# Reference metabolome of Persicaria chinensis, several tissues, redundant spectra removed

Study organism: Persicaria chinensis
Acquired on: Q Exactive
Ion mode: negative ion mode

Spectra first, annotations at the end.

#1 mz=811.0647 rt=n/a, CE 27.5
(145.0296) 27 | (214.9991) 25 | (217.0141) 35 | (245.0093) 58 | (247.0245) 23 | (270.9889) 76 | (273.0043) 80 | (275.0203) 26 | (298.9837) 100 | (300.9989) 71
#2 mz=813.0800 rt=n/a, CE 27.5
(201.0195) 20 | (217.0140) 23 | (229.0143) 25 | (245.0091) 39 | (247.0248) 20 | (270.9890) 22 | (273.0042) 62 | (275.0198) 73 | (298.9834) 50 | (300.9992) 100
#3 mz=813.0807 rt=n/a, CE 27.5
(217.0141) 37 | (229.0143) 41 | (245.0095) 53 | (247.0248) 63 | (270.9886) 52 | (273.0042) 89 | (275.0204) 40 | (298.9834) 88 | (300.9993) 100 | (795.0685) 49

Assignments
1 (811.0647): Level 3: related to the [M-H]- ion of Punicalin, O=C1OCC2OC(O)C(O)C(O)C2OC(=O)c2cc(O)c(O)c(O)c2-c2c(O)c(O)c3oc(=O)c4c(c(O)c(O)c5oc(=O)c2c3c54)-c2c1cc(O)c(O)c2O, with +CH2O (+30.0106 Da). Likely C35H24O23, observed as [M-H]-. Treat the relationship as a lead only.
Fragment ions: m/z 145.0296 C9H5O2-; m/z 247.0245 C12H7O6-; m/z 275.0203 C13H7O7-
2 (813.0800): C35H25O23-; most likely C35H26O23 as [M-H]-. No structure assigned. Likely class: Tannins. (p = 0.95).
Fragment ions: m/z 247.0248 C12H7O6-; m/z 275.0198 C13H7O7-
3 (813.0807): C35H25O23-; most likely C35H26O23 as [M-H]-. No structure assigned. Likely class: Tannins.
Fragment ions: m/z 247.0248 C12H7O6-; m/z 275.0204 C13H7O7-; m/z 795.0685 C35H23O22- (loss of H2O)
